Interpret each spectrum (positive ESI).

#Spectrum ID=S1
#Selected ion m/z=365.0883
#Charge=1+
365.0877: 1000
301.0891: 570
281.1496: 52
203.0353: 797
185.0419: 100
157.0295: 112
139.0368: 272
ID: Likely formula C12H22O9S ([M+Na]+, ion C12H22NaO9S+). Likely class: Fatty Acyls. RT 2.9 min.
Possible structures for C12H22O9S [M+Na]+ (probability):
- 11% C[S+]([O-])CCCC(OC1OC(CO)C(O)C(O)C1O)C(=O)O (in silico)
- 89% not listed
Assigned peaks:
- m/z 139.0368 C5H8NaO3+
- m/z 203.0353 C6H12NaO4S+ loss of C6H10O5
- m/z 301.0891 C11H18NaO8+ loss of CH4OS
- m/z 365.0877 precursor

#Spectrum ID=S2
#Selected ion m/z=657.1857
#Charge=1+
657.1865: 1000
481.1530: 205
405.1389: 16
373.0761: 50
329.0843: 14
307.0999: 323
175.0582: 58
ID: Likely formula C23H38O20 ([M+Na]+, ion C23H38NaO20+). RT 3.2 min.
Assigned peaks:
- m/z 175.0582 C5H12NaO5+
- m/z 307.0999 C10H20NaO9+
- m/z 329.0843 C12H18NaO9+
- m/z 373.0761 C13H18NaO11+
- m/z 481.1530 C17H30NaO14+ loss of C6H8O6
- m/z 657.1865 precursor

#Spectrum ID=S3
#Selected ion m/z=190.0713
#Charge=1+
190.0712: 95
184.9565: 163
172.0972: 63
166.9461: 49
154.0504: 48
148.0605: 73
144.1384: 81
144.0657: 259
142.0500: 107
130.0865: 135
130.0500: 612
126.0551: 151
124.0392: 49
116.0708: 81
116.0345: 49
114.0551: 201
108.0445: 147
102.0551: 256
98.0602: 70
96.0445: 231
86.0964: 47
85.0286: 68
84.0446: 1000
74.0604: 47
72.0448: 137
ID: Composition C7H12NO5+; not identified further. RT 3.5 min.
Assigned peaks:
- m/z 72.0448 C3H6NO+ loss of C4H6O4
- m/z 74.0604 C3H8NO+ loss of C4H4O4
- m/z 84.0446 C4H6NO+ loss of C3H6O4
- m/z 85.0286 C4H5O2+ loss of C3H7NO3
- m/z 96.0445 C5H6NO+ loss of C2H6O4
- m/z 98.0602 C5H8NO+ loss of C2H4O4
- m/z 102.0551 C4H8NO2+ loss of C3H4O3
- m/z 108.0445 C6H6NO+ loss of CH6O4
- m/z 114.0551 C5H8NO2+ loss of C2H4O3
- m/z 116.0345 C4H6NO3+ loss of C3H6O2
- m/z 116.0708 C5H10NO2+ loss of C2H2O3
- m/z 124.0392 C6H6NO2+ loss of CH6O3
- m/z 126.0551 C6H8NO2+ loss of CH2O2 + H2O
- m/z 130.0500 C5H8NO3+ loss of C2H4O2
- m/z 142.0500 C6H8NO3+ loss of CH4O2
- m/z 144.0657 C6H10NO3+ loss of CH2O2
- m/z 148.0605 C5H10NO4+ loss of C2H2O
- m/z 154.0504 C7H8NO3+ loss of 2 H2O
- m/z 190.0712 precursor

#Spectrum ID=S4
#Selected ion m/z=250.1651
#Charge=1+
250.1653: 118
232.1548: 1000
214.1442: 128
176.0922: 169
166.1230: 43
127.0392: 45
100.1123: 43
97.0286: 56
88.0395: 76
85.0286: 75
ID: Likely formula C11H23NO5 ([M+H]+, ion C11H24NO5+). RT 2.3 min.
Possible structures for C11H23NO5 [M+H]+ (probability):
- 9% 3,4,5,6-tetrahydroxy-2-(pentylamino)hexanal, CCCCCNC(C=O)C(O)C(O)C(O)CO
- 4% CC(C)CCNCC1OC(O)(CO)C(O)C1O
- 3% CC(C)CCNC(C=O)C(O)C(O)C(O)CO (in silico)
- 84% not listed
Assigned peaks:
- m/z 85.0286 C4H5O2+ loss of C7H19NO3
- m/z 88.0395 C3H6NO2+ loss of C8H18O3
- m/z 97.0286 C5H5O2+ loss of C6H19NO3
- m/z 100.1123 C6H14N+ loss of C5H10O5
- m/z 127.0392 C6H7O3+ loss of C5H17NO2
- m/z 166.1230 C10H16NO+ loss of CH8O4
- m/z 176.0922 C7H14NO4+ loss of C4H10O
- m/z 214.1442 C11H20NO3+ loss of 2 H2O
- m/z 232.1548 C11H22NO4+ loss of H2O
- m/z 250.1653 precursor

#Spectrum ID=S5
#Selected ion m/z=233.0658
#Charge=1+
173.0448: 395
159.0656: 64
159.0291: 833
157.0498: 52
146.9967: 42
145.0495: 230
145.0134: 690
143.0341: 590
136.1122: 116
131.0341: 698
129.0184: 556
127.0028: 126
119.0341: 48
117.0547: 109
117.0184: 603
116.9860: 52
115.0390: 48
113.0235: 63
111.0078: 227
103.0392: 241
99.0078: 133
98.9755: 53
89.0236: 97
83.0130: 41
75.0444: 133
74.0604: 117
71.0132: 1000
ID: Composition C9H13O7+; not identified further. RT 3.7 min.
Assigned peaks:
- m/z 71.0132 C3H3O2+ loss of C6H10O5
- m/z 75.0444 C3H7O2+ loss of C6H6O5
- m/z 83.0130 C4H3O2+ loss of C5H10O5
- m/z 89.0236 C3H5O3+ loss of C6H8O4
- m/z 99.0078 C4H3O3+ loss of C5H10O4
- m/z 103.0392 C4H7O3+ loss of C5H6O4
- m/z 111.0078 C5H3O3+ loss of C4H10O4
- m/z 113.0235 C5H5O3+ loss of C4H8O4
- m/z 115.0390 C5H7O3+ loss of C4H6O4
- m/z 117.0184 C4H5O4+ loss of C5H8O3
- m/z 117.0547 C5H9O3+ loss of C4H4O4
- m/z 119.0341 C4H7O4+ loss of C5H6O3
- m/z 127.0028 C5H3O4+ loss of C4H10O3
- m/z 129.0184 C5H5O4+ loss of C4H8O3
- m/z 131.0341 C5H7O4+ loss of C4H6O3
- m/z 143.0341 C6H7O4+ loss of C3H6O3
- m/z 145.0134 C5H5O5+ loss of C4H8O2
- m/z 145.0495 C6H9O4+ loss of C3H4O3
- m/z 157.0498 C7H9O4+ loss of C2H4O3
- m/z 159.0291 C6H7O5+ loss of C3H6O2
- m/z 159.0656 C7H11O4+ loss of C2H2O3
- m/z 173.0448 C7H9O5+ loss of C2H4O2

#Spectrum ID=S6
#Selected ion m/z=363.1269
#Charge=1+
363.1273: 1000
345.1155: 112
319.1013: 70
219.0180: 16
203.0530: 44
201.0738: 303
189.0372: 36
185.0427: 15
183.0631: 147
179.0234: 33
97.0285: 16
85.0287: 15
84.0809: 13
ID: Likely formula C13H24O10 ([M+Na]+, ion C13H24NaO10+). RT 3.2 min.
Assigned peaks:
- m/z 85.0287 C4H5O2+
- m/z 97.0285 C5H5O2+
- m/z 183.0631 C7H12NaO4+ loss of C6H12O6
- m/z 185.0427 C6H10NaO5+ loss of C7H14O5
- m/z 189.0372 C5H10NaO6+ loss of C8H14O4
- m/z 201.0738 C7H14NaO5+ loss of C6H10O5
- m/z 203.0530 C6H12NaO6+ loss of C7H12O4
- m/z 319.1013 C11H20NaO9+ loss of C2H4O
- m/z 345.1155 C13H22NaO9+ loss of H2O
- m/z 363.1273 precursor

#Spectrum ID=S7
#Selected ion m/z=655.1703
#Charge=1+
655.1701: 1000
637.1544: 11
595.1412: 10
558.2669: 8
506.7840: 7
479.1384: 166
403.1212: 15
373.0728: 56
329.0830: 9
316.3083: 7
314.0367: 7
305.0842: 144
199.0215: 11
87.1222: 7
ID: Likely formula C23H36O20 ([M+Na]+, ion C23H36NaO20+). RT 2.8 min.
Assigned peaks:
- m/z 199.0215 C6H8NaO6+
- m/z 305.0842 C10H18NaO9+
- m/z 403.1212 C15H24NaO11+
- m/z 479.1384 C17H28NaO14+ loss of C6H8O6
- m/z 655.1701 precursor

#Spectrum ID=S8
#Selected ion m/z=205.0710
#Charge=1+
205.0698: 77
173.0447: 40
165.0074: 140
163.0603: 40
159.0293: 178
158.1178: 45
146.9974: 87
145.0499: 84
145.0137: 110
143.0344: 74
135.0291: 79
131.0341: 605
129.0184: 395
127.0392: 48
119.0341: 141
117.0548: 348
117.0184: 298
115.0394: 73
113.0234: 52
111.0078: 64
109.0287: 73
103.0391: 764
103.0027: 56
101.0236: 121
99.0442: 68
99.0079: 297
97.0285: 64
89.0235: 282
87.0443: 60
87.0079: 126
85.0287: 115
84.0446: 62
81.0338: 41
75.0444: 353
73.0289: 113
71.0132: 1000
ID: Composition C8H13O6+; not identified further. RT 3.6 min.
Assigned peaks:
- m/z 71.0132 C3H3O2+ loss of C5H10O4
- m/z 73.0289 C3H5O2+ loss of C5H8O4
- m/z 75.0444 C3H7O2+ loss of C5H6O4
- m/z 81.0338 C5H5O+ loss of C3H8O5
- m/z 85.0287 C4H5O2+ loss of C4H8O4
- m/z 87.0079 C3H3O3+ loss of C5H10O3
- m/z 87.0443 C4H7O2+ loss of C4H6O4
- m/z 89.0235 C3H5O3+ loss of C5H8O3
- m/z 97.0285 C5H5O2+ loss of C3H8O4
- m/z 99.0079 C4H3O3+ loss of C4H10O3
- m/z 99.0442 C5H7O2+ loss of C3H6O4
- m/z 101.0236 C4H5O3+ loss of C4H8O3
- m/z 103.0027 C3H3O4+ loss of C5H10O2
- m/z 103.0391 C4H7O3+ loss of C4H6O3
- m/z 109.0287 C6H5O2+ loss of C2H8O4
- m/z 111.0078 C5H3O3+ loss of C3H10O3
- m/z 113.0234 C5H5O3+ loss of C3H8O3
- m/z 115.0394 C5H7O3+ loss of C3H6O3
- m/z 117.0184 C4H5O4+ loss of C4H8O2
- m/z 117.0548 C5H9O3+ loss of C3H4O3
- m/z 119.0341 C4H7O4+ loss of C4H6O2
- m/z 127.0392 C6H7O3+ loss of C2H6O3
- m/z 129.0184 C5H5O4+ loss of C3H8O2
- m/z 131.0341 C5H7O4+ loss of C3H6O2
- m/z 135.0291 C4H7O5+ loss of C4H6O
- m/z 143.0344 C6H7O4+ loss of C2H6O2
- m/z 145.0137 C5H5O5+ loss of C3H8O
- m/z 145.0499 C6H9O4+ loss of C2H4O2
- m/z 159.0293 C6H7O5+ loss of C2H6O
- m/z 163.0603 C6H11O5+ loss of C2H2O
- m/z 173.0447 C7H9O5+ loss of CH4O
- m/z 205.0698 precursor

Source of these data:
Source given for the study: Solanum lycopersicum
Mass spectrometer: Q Exactive
This injection: material: soil; method: Scherzo column, positive ESI, Q Exactive; extract: methanol-water (1:1)
Title: Tomato Endophyte Positive Mode
Tags: Tomato, Endophyte
